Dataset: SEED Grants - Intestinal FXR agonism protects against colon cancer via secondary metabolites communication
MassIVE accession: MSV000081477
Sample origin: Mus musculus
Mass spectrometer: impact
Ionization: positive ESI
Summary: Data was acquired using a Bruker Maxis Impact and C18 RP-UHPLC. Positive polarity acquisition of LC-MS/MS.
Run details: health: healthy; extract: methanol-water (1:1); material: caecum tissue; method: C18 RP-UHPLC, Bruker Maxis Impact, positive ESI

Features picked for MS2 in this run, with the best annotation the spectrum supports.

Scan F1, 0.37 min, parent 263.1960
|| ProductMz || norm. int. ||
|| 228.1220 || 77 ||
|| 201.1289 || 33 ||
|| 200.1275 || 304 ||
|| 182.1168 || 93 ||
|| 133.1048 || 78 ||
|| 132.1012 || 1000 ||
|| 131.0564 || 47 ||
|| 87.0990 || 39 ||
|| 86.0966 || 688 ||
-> The ion is C12H27N2O4+. Class: Carboxylic acids and derivatives.
Fragment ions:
86.0966 C5H12N+ loss of C7H15NO4
132.1012 C6H14NO2+ loss of C6H13NO2
182.1168 C10H16NO2+ loss of C2H11NO2
200.1275 C10H18NO3+ loss of C2H9NO

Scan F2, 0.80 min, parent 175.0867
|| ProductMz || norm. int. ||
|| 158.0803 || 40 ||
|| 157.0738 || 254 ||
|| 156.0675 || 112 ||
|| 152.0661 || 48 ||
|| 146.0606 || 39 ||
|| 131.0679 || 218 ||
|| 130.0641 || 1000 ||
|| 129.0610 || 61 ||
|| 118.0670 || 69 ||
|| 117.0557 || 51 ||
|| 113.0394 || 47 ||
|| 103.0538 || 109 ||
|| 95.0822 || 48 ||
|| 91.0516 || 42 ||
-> C10H11N2O+; most likely C10H10N2O as [M+H]+. No structure assigned.
Chance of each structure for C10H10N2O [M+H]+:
2-amino-1-(1H-indol-3-yl)ethanone, NCC(=O)c1c[nH]c2ccccc12 (0.16)
not listed (0.84)
Fragment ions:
103.0538 C8H7+ loss of C2H4N2O
113.0394 C9H5+ loss of CH6N2O
130.0641 C9H8N+ loss of CH3NO
157.0738 C10H9N2+ loss of H2O

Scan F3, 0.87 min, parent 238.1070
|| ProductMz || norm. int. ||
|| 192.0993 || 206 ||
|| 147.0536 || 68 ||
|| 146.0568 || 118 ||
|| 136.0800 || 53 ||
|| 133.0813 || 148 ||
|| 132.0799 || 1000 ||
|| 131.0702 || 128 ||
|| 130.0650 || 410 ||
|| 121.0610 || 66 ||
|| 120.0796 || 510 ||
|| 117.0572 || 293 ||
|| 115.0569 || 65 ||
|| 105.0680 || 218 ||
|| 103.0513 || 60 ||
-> C12H16NO4+; most likely C12H15NO4 as [M+H]+. No structure assigned. Class: Carboxylic acids and derivatives.
Chance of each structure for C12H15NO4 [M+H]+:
2-[(2-methoxyacetyl)amino]-3-phenylpropanoic acid, COCC(=O)NC(Cc1ccccc1)C(=O)O (0.13)
N-lactoyl-phenylalanine, CC(O)C(=O)NC(Cc1ccccc1)C(=O)O (0.06)
not listed (0.81)
Fragment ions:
105.0680 C8H9+ loss of C4H7NO4
120.0796 C8H10N+ loss of C4H6O4
130.0650 C9H8N+ loss of C3H8O4
132.0799 C9H10N+ loss of C3H6O4
192.0993 C11H14NO2+ loss of CH2O2

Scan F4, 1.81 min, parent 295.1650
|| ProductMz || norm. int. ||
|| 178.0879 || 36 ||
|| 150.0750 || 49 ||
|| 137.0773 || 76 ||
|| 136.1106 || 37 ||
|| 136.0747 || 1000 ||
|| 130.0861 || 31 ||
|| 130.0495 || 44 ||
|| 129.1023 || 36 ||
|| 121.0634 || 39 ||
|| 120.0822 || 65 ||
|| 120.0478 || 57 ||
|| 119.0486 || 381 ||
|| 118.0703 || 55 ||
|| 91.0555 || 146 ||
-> H-Tyr-Leu-OH, CC(C)CC(NC(=O)C(N)Cc1ccc(O)cc1)C(=O)O or a close isomer (C15H22N2O4, [M+H]+). Class: Carboxylic acids and derivatives.
Chance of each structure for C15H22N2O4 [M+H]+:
H-Tyr-Leu-OH, CC(C)CC(NC(=O)C(N)Cc1ccc(O)cc1)C(=O)O (0.38)
H-Tyr-Ile-OH, CCC(C)C(NC(=O)C(N)Cc1ccc(O)cc1)C(=O)O (0.09)
not listed (0.53)
Fragment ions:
91.0555 C7H7+
119.0486 C8H7O+ loss of C7H16N2O3
120.0822 C8H10N+ loss of C7H13NO4
130.0495 C5H8NO3+ loss of C10H15NO
136.0747 C8H10NO+ loss of C7H13NO3
150.0750 C5H12NO4+ loss of C10H11N

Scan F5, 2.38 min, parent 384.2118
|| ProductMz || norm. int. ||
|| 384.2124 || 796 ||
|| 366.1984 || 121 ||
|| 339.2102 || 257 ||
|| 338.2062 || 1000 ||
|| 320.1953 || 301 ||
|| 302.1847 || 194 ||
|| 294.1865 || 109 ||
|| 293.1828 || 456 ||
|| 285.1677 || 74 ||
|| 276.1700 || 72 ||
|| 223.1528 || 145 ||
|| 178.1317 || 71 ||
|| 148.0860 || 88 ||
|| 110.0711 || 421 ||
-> C18H30N3O6+; most likely C18H29N3O6 as [M+H]+. No structure assigned.
Fragment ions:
110.0711 C5H8N3+
148.0860 C8H10N3+
223.1528 C10H23O5+ loss of C8H7N3O
276.1700 C15H22N3O2+ loss of C3H8O4
285.1677 C15H25O5+ loss of C3H5N3O
302.1847 C17H24N3O2+ loss of CH6O4
320.1953 C17H26N3O3+ loss of CH2O2 + H2O
338.2062 C17H28N3O4+ loss of CH2O2
366.1984 C18H28N3O5+ loss of H2O
384.2124 C18H30N3O6+ precursor

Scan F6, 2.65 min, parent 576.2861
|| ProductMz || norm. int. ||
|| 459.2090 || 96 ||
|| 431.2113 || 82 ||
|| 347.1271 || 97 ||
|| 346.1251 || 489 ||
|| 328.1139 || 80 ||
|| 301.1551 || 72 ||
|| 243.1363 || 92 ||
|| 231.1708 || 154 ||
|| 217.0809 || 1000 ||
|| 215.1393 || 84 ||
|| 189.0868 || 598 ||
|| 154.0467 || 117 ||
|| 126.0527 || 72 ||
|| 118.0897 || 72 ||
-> C24H42N5O11+; most likely C24H41N5O11 as [M+H]+. No structure assigned. Class: Carboxylic acids and derivatives.
Fragment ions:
189.0868 C7H13N2O4+
215.1393 C10H19N2O3+
217.0809 C8H13N2O5+
231.1708 C11H23N2O3+
328.1139 C13H18N3O7+
346.1251 C13H20N3O8+
431.2113 C18H31N4O8+ loss of C6H11NO3
459.2090 C19H31N4O9+ loss of C5H11NO2

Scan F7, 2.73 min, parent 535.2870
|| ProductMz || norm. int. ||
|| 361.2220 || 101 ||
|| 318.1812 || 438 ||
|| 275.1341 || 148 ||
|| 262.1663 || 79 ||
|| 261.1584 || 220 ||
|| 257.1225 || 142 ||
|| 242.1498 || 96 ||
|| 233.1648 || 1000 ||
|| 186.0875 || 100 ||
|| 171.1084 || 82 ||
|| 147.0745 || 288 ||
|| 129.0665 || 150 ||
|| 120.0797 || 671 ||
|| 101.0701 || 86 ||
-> C25H39N6O7+; most likely C25H38N6O7 as [M+H]+. No structure assigned.
Fragment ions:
101.0701 C4H9N2O+
120.0797 C8H10N+
129.0665 C5H9N2O2+
186.0875 C7H12N3O3+
233.1648 C14H21N2O+
242.1498 C11H20N3O3+
275.1341 C10H19N4O5+

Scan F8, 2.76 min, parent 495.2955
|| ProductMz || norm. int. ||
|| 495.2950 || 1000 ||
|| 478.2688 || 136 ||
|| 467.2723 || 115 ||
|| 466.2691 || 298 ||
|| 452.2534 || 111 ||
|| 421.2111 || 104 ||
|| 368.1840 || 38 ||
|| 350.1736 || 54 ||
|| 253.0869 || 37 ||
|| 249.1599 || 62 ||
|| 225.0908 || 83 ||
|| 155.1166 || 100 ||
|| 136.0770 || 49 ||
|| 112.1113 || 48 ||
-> C28H39N4O4+; most likely C28H38N4O4 as [M+H]+. No structure assigned.
Chance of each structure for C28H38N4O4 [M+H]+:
O=C1CC2NCCCNCCCCN(CCCN1)C(=O)CCc1ccc(O)c(c1)Oc1ccc2cc1 (in silico) (0.14)
O=C1CC2NCCCNCCCCN(CCCN1)C(=O)C(Cc1ccc(O)cc1)c1cc2ccc1O (in silico) (0.03)
not listed (0.83)
Fragment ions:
112.1113 C7H14N+
136.0770 C8H10NO+
155.1166 C8H15N2O+
225.0908 C15H13O2+
249.1599 C14H21N2O2+
253.0869 C16H13O3+
350.1736 C22H24NO3+ loss of C6H15N3O
368.1840 C22H26NO4+ loss of C6H13N3
421.2111 C25H29N2O4+ loss of C3H10N2
452.2534 C26H34N3O4+ loss of C2H5N
466.2691 C27H36N3O4+ loss of CH3N
478.2688 C28H36N3O4+ loss of NH3
495.2950 C28H39N4O4+ precursor

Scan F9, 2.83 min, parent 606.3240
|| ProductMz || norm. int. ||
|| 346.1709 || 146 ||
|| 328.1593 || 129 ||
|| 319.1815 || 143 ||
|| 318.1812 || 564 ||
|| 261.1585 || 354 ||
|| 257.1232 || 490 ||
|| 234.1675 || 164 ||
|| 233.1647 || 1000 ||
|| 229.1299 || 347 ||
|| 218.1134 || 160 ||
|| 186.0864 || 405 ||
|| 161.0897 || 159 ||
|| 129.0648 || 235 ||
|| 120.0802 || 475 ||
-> C28H44N7O8+; most likely C28H43N7O8 as [M+H]+. No structure assigned.
Fragment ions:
120.0802 C8H10N+
129.0648 C5H9N2O2+
186.0864 C7H12N3O3+
229.1299 C9H17N4O3+
233.1647 C14H21N2O+
261.1585 C15H21N2O2+
319.1815 C21H23N2O+

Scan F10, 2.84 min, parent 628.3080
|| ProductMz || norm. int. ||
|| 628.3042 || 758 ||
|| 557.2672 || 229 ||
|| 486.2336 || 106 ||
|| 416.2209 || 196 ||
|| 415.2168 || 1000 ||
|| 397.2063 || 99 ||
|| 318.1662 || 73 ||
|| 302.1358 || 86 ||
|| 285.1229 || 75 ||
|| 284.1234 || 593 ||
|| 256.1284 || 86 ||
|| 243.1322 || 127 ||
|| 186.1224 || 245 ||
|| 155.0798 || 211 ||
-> C28H43N7NaO8+; most likely C28H43N7O8 as [M+Na]+. No structure assigned. Class: Polypeptides. Another ion of the same compound would help confirm this.

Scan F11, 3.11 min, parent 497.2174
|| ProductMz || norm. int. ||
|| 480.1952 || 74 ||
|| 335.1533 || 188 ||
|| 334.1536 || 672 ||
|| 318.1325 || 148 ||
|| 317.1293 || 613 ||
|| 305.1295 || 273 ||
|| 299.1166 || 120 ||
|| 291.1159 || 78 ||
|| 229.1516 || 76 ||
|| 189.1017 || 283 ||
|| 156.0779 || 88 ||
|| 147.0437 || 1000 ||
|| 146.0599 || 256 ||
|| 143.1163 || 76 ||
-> The ion is C29H29N4O4+.
Fragment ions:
143.1163 C7H15N2O+
146.0599 C9H8NO+
147.0437 C9H7O2+
189.1017 C11H13N2O+
291.1159 C23H15+
334.1536 C20H20N3O2+ loss of C9H9NO2
480.1952 C29H26N3O4+ loss of NH3

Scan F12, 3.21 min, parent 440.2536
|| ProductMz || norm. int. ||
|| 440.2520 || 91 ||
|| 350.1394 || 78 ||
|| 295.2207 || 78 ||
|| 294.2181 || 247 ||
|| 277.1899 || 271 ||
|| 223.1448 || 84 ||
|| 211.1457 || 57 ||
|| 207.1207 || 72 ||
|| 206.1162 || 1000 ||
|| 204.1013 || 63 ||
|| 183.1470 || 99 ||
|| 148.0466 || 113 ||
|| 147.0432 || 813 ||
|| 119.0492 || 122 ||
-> C25H34N3O4+; most likely C25H33N3O4 as [M+H]+. No structure assigned. Class: Cinnamic acids and derivatives.
Chance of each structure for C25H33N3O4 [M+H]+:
NCCCCN(CCCNC(=O)CCc1ccc(O)cc1)C(=O)C=Cc1ccc(O)cc1 (in silico) (0.13)
O=C(C=Cc1ccc(O)cc1)NCCCCNCCCNC(=O)CCc1ccc(O)cc1 (in silico) (0.09)
not listed (0.78)
Fragment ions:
119.0492 C8H7O+
147.0432 C9H7O2+
183.1470 C10H19N2O+
204.1013 C12H14NO2+
206.1162 C12H16NO2+
223.1448 C12H19N2O2+
277.1899 C16H25N2O2+ loss of C9H9NO2
440.2520 C25H34N3O4+ precursor

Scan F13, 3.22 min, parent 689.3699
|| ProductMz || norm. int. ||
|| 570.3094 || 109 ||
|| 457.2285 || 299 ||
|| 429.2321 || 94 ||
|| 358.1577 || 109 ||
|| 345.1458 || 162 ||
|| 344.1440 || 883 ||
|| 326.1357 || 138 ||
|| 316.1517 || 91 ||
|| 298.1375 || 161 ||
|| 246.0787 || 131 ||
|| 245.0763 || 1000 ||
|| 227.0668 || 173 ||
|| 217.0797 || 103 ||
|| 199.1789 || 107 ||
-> C30H53N6O12+; most likely C30H52N6O12 as [M+H]+. No structure assigned.
Fragment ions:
199.1789 C11H23N2O+
570.3094 C26H44N5O9+ loss of C4H9NO3

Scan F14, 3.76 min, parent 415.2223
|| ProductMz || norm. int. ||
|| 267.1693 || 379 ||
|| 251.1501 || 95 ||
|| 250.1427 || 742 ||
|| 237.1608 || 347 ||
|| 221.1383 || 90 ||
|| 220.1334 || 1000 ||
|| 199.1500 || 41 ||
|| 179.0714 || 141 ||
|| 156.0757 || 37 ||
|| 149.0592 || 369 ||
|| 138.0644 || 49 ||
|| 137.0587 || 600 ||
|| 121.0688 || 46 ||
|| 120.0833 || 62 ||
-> C23H31N2O5+; most likely C23H30N2O5 as [M+H]+. No structure assigned. Class: Phenols.
Chance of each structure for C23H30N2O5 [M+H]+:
COc1cc(CCC(=O)NCCCCNC(=O)CCc2ccc(O)cc2)ccc1O (in silico) (0.20)
not listed (0.80)
Fragment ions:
137.0587 C8H9O2+
149.0592 C9H9O2+
179.0714 C10H11O3+
199.1500 C15H19+
220.1334 C13H18NO2+ loss of C10H13NO3
250.1427 C14H20NO3+ loss of C9H11NO2
267.1693 C14H23N2O3+ loss of C9H8O2

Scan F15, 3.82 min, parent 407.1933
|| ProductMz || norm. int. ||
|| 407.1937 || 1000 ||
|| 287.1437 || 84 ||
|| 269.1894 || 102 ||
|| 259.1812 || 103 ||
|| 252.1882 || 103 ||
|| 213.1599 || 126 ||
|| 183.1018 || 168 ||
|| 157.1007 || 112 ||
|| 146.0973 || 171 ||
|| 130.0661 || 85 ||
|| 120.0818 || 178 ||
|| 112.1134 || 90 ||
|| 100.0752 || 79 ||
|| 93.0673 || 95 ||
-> C22H28N2NaO4+; most likely C22H28N2O4 as [M+Na]+. No structure assigned. Another ion of the same compound would help confirm this.
Fragment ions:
100.0752 C5H10NO+
112.1134 C7H14N+
120.0818 C8H10N+
130.0661 C9H8N+
146.0973 C10H12N+
157.1007 C12H13+
183.1018 C10H15O3+
259.1812 C16H23N2O+ loss of C6H5NaO3
287.1437 C21H19O+ loss of CH9N2NaO3
407.1937 C22H28N2NaO4+ precursor

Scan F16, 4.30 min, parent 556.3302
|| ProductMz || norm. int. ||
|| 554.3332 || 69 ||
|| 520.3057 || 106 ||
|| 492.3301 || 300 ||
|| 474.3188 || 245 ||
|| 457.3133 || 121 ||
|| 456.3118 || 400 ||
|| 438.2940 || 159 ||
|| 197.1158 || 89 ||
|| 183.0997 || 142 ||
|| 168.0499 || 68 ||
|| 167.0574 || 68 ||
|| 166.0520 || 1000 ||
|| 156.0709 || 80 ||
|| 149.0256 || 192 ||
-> C29H50NO7S+; most likely C29H49NO7S as [M+H]+. No structure assigned. Class: Steroids and steroid derivatives.
Chance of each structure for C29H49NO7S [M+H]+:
CC(CCC(=O)NC(CCS(C)=O)C(=O)O)C1CCC2C3C(O)C(O)C4CC(O)CCC4(C)C3CCC12C (in silico) (0.18)
not listed (0.82)
Fragment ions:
149.0256 C5H9O3S+
166.0520 C5H12NO3S+
168.0499 C4H10NO6+
183.0997 C10H15O3+
197.1158 C11H17O3+
520.3057 C29H46NO5S+ loss of 2 H2O

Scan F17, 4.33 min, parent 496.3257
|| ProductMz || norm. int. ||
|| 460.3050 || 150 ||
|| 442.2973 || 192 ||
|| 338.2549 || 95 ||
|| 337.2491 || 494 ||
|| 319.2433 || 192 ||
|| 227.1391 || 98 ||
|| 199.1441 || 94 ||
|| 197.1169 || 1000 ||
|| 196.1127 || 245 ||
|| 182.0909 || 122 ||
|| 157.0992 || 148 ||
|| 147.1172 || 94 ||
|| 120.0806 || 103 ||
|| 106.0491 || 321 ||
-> C27H46NO7+; most likely C27H45NO7 as [M+H]+. No structure assigned. Class: Steroids and steroid derivatives.
Fragment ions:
106.0491 C3H8NO3+
120.0806 C8H10N+
147.1172 C11H15+
157.0992 C12H13+
196.1127 C14H14N+
197.1169 C11H17O3+
319.2433 C24H31+ loss of C3H15NO7
337.2491 C24H33O+ loss of C3H13NO6
442.2973 C27H40NO4+ loss of 3 H2O
460.3050 C27H42NO5+ loss of 2 H2O

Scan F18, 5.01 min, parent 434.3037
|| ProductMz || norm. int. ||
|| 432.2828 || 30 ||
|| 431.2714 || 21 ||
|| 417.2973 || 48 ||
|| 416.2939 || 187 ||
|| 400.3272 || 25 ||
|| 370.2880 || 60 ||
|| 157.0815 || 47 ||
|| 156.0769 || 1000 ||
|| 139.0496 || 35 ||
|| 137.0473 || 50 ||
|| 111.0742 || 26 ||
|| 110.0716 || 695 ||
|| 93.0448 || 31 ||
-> C24H40N3O4+; most likely C24H39N3O4 as [M+H]+. No structure assigned. Class: Carboxylic acids and derivatives.
Fragment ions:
110.0716 C5H8N3+
156.0769 C6H10N3O2+
370.2880 C23H36N3O+ loss of CH2O2 + H2O
416.2939 C24H38N3O3+ loss of H2O

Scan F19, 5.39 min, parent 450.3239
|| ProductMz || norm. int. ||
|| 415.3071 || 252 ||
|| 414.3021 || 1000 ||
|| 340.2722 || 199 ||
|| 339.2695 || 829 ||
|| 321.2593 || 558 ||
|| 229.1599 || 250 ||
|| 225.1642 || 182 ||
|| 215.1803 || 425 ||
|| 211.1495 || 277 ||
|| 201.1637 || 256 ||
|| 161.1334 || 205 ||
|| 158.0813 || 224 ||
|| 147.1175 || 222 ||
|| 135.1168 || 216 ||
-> Glycoursodeoxycholic acid, CC(CCC(=O)NCC(=O)O)C1CCC2C3C(O)CC4CC(O)CCC4(C)C3CCC12C or a close isomer (C26H43NO5, [M+H]+). Class: Steroids and steroid derivatives.
Chance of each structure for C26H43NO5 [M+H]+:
glycodeoxycholic acid, CC(CCC(=O)NCC(=O)O)C1CCC2C3CCC4CC(O)CCC4(C)C3CC(O)C12C (0.30)
Glycoursodeoxycholic acid, CC(CCC(=O)NCC(=O)O)C1CCC2C3C(O)CC4CC(O)CCC4(C)C3CCC12C (0.11)
not listed (0.59)
Fragment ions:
135.1168 C10H15+
147.1175 C11H15+
158.0813 C7H12NO3+
161.1334 C12H17+
201.1637 C15H21+
211.1495 C16H19+
215.1803 C16H23+
225.1642 C17H21+
229.1599 C16H21O+
339.2695 C24H35O+ loss of C2H9NO4
414.3021 C26H40NO3+ loss of 2 H2O

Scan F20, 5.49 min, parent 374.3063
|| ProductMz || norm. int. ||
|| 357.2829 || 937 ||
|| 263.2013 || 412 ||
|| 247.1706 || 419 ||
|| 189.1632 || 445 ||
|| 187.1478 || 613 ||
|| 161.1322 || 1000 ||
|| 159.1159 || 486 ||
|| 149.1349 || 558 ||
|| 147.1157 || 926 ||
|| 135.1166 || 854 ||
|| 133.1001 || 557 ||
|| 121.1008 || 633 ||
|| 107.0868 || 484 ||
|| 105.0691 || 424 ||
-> The ion is C24H40NO2+. Class: Steroids and steroid derivatives.
Fragment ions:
105.0691 C8H9+
107.0868 C8H11+
121.1008 C9H13+
133.1001 C10H13+
135.1166 C10H15+
147.1157 C11H15+
159.1159 C12H15+
161.1322 C12H17+
187.1478 C14H19+ loss of C10H21NO2
189.1632 C14H21+ loss of C10H19NO2
247.1706 C16H23O2+ loss of C8H17N
263.2013 C17H27O2+ loss of C7H13N

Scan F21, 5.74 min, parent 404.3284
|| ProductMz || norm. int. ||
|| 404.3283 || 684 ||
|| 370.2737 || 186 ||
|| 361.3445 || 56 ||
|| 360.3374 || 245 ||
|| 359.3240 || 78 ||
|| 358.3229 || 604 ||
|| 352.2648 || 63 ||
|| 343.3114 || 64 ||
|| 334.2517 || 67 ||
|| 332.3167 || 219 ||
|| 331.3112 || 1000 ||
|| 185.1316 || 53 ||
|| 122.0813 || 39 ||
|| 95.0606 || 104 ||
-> C24H42N3O2+; most likely C24H41N3O2 as [M+H]+. No structure assigned. Class: Carboxylic acids and derivatives.
Chance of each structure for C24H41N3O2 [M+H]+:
CCCCCCCCC=CCCCCCCCC1NC(C(=O)O)Cc2[nH]cnc21 (in silico) (0.20)
not listed (0.80)
Fragment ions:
95.0606 C5H7N2+
185.1316 C14H17+
331.3112 C22H39N2+ loss of C2H3NO2
334.2517 C19H32N3O2+ loss of C5H10
343.3114 C23H39N2+ loss of CH3NO2
358.3229 C23H40N3+ loss of CH2O2
360.3374 C23H42N3+ loss of CO2
404.3283 C24H42N3O2+ precursor

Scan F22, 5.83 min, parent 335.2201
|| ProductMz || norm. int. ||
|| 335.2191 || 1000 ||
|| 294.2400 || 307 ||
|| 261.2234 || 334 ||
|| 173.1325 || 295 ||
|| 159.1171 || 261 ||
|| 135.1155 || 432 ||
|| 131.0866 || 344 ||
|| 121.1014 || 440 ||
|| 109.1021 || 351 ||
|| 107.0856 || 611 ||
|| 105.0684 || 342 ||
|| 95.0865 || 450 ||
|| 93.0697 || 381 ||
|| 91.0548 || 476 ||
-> The ion is C20H31O4+.
Fragment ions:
91.0548 C7H7+
93.0697 C7H9+
95.0865 C7H11+
105.0684 C8H9+
107.0856 C8H11+
109.1021 C8H13+
121.1014 C9H13+
131.0866 C10H11+
135.1155 C10H15+
159.1171 C12H15+ loss of C8H16O4
173.1325 C13H17+ loss of C7H14O4
261.2234 C18H29O+ loss of C2H2O3
335.2191 C20H31O4+ precursor

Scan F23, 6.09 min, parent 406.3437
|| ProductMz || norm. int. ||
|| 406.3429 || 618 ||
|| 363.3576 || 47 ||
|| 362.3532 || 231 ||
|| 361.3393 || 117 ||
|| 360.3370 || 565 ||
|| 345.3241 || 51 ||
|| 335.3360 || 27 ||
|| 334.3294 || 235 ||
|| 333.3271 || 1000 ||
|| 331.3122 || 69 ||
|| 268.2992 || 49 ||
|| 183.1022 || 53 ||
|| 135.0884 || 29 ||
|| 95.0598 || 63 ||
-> C24H44N3O2+; most likely C24H43N3O2 as [M+H]+. No structure assigned. Class: Carboxylic acids and derivatives.
Fragment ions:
95.0598 C5H7N2+
268.2992 C18H38N+ loss of C6H6N2O2
331.3122 C22H39N2+ loss of C2H5NO2
333.3271 C22H41N2+ loss of C2H3NO2
345.3241 C23H41N2+ loss of CH3NO2
360.3370 C23H42N3+ loss of CH2O2
362.3532 C23H44N3+ loss of CO2
406.3429 C24H44N3O2+ precursor

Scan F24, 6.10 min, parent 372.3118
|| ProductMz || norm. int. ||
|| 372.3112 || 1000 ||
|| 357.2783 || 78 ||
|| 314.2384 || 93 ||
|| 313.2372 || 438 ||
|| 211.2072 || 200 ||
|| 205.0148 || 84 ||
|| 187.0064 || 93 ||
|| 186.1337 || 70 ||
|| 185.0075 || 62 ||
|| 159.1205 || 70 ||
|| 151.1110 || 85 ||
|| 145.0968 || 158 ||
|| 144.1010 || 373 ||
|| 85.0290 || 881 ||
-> The ion is C21H42NO4+.
Fragment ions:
85.0290 C4H5O2+
144.1010 C7H14NO2+
151.1110 C10H15O+
211.2072 C14H27O+ loss of C7H15NO3
313.2372 C18H33O4+ loss of C3H9N
372.3112 C21H42NO4+ precursor

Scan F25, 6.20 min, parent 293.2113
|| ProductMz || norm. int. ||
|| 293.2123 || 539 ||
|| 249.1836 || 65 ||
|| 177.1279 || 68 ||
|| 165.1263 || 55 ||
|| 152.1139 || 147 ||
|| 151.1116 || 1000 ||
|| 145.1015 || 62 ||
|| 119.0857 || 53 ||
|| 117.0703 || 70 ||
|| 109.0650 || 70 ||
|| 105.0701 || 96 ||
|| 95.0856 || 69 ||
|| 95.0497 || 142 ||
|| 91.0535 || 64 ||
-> The ion is C18H29O3+.
Chance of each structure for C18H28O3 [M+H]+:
CCCCCc1ccc(C=CCCCCCCC(=O)O)o1 (in silico) (0.12)
not listed (0.88)
Fragment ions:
91.0535 C7H7+
95.0497 C6H7O+ loss of C12H22O2
95.0856 C7H11+ loss of C11H18O3
105.0701 C8H9+ loss of C10H20O3
109.0650 C7H9O+ loss of C11H20O2
117.0703 C9H9+ loss of C9H20O3
119.0857 C9H11+ loss of C9H18O3
145.1015 C11H13+ loss of C7H16O3
151.1116 C10H15O+ loss of C8H14O2
165.1263 C11H17O+ loss of C7H12O2
177.1279 C12H17O+ loss of C6H12O2
249.1836 C16H25O2+ loss of C2H4O
293.2123 C18H29O3+ precursor

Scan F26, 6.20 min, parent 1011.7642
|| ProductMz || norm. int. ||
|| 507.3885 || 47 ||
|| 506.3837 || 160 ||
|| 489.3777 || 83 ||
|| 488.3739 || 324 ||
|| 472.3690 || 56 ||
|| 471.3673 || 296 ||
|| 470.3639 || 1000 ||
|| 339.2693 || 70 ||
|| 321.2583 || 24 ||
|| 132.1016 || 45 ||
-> The ion is C60H103N2O10+. Class: Steroids and steroid derivatives.
Fragment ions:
132.1016 C6H14NO2+
339.2693 C24H35O+
470.3639 C30H48NO3+
488.3739 C30H50NO4+
506.3837 C30H52NO5+

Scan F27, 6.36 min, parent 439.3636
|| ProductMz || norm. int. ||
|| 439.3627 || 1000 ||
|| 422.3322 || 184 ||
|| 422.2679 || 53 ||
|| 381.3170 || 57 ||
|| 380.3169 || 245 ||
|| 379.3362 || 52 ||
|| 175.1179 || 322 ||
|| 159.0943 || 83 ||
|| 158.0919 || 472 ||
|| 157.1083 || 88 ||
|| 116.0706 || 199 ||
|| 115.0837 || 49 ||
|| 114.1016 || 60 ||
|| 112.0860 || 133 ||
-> C24H47N4O3+; most likely C24H46N4O3 as [M+H]+. No structure assigned. Class: Carboxylic acids and derivatives.
Fragment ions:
112.0860 C5H10N3+
114.1016 C5H12N3+
116.0706 C5H10NO2+
157.1083 C6H13N4O+
158.0919 C6H12N3O2+
175.1179 C6H15N4O2+
380.3169 C23H42NO3+ loss of CH5N3
422.3322 C24H44N3O3+ loss of NH3
439.3627 C24H47N4O3+ precursor

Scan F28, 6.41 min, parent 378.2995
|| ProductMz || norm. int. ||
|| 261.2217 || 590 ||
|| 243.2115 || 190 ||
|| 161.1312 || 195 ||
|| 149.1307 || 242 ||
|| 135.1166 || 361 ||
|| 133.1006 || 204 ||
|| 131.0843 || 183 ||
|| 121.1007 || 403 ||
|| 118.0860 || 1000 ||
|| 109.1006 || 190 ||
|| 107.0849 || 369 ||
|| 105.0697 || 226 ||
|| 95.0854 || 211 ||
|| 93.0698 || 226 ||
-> The ion is C23H40NO3+.
Fragment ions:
93.0698 C7H9+
95.0854 C7H11+
105.0697 C8H9+
107.0849 C8H11+
109.1006 C8H13+
118.0860 C5H12NO2+
121.1007 C9H13+
131.0843 C10H11+
133.1006 C10H13+
135.1166 C10H15+
149.1307 C11H17+
161.1312 C12H17+
243.2115 C18H27+ loss of C5H13NO3
261.2217 C18H29O+ loss of C5H11NO2

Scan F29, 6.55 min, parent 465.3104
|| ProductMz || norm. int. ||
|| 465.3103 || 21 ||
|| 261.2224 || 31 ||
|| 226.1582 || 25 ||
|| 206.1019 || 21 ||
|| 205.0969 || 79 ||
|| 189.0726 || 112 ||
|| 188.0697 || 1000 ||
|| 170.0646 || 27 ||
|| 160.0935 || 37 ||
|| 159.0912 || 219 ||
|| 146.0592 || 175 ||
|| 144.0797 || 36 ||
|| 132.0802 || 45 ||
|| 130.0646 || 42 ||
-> C29H41N2O3+; most likely C29H40N2O3 as [M+H]+. No structure assigned. Class: Carboxylic acids and derivatives.
Fragment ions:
130.0646 C9H8N+
132.0802 C9H10N+
146.0592 C9H8NO+
159.0912 C10H11N2+
188.0697 C11H10NO2+
205.0969 C11H13N2O2+
465.3103 C29H41N2O3+ precursor

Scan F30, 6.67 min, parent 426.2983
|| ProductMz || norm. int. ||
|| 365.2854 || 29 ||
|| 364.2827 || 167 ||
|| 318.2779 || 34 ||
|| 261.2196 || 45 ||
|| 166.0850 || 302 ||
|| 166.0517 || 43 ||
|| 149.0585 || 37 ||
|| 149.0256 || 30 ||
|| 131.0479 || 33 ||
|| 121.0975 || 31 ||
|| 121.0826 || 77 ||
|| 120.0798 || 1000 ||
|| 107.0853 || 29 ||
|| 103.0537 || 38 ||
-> C27H40NO3+; most likely C27H39NO3 as [M+H]+. No structure assigned. Class: Carboxylic acids and derivatives.
Fragment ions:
120.0798 C8H10N+
166.0850 C9H12NO2+
261.2196 C18H29O+ loss of C9H11NO2

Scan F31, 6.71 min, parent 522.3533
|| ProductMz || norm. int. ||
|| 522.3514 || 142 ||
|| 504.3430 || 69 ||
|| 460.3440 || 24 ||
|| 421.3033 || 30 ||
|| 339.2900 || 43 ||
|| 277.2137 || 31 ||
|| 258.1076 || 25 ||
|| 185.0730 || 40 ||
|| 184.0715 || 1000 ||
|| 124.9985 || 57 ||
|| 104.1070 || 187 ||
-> The ion is C26H53NO7P+.
Fragment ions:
104.1070 C5H14NO+
124.9985 C2H6O4P+
184.0715 C5H15NO4P+
339.2900 C21H39O3+ loss of C5H14NO4P
504.3430 C26H51NO6P+ loss of H2O
522.3514 C26H53NO7P+ precursor

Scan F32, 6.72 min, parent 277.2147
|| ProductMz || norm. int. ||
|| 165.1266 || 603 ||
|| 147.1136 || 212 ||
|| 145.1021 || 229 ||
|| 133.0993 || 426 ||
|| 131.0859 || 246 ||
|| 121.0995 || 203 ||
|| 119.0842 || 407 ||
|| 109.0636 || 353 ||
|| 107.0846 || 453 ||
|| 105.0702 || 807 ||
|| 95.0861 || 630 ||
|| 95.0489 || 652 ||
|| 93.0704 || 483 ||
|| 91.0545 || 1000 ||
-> The ion is C18H29O2+.
Fragment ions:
91.0545 C7H7+ loss of C11H22O2
93.0704 C7H9+ loss of C11H20O2
95.0489 C6H7O+ loss of C12H22O
95.0861 C7H11+ loss of C11H18O2
105.0702 C8H9+ loss of C10H20O2
107.0846 C8H11+ loss of C10H18O2
109.0636 C7H9O+ loss of C11H20O
119.0842 C9H11+ loss of C9H18O2
121.0995 C9H13+ loss of C9H16O2
131.0859 C10H11+ loss of C8H18O2
133.0993 C10H13+ loss of C8H16O2
145.1021 C11H13+ loss of C7H16O2
165.1266 C11H17O+ loss of C7H12O

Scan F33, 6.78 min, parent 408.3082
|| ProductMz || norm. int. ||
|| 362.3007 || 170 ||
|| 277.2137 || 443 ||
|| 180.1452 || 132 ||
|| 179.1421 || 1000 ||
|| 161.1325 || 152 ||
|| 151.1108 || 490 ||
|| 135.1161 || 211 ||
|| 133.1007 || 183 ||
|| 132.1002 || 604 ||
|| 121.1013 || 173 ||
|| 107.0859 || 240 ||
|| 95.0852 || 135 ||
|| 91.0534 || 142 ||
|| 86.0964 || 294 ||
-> C24H42NO4+; most likely C24H41NO4 as [M+H]+. No structure assigned. Class: Carboxylic acids and derivatives.
Fragment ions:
86.0964 C5H12N+
91.0534 C7H7+
95.0852 C7H11+
107.0859 C8H11+
121.1013 C9H13+
132.1002 C6H14NO2+
135.1161 C10H15+
151.1108 C10H15O+
161.1325 C12H17+
179.1421 C12H19O+
277.2137 C18H29O2+ loss of C6H13NO2
362.3007 C23H40NO2+ loss of CH2O2
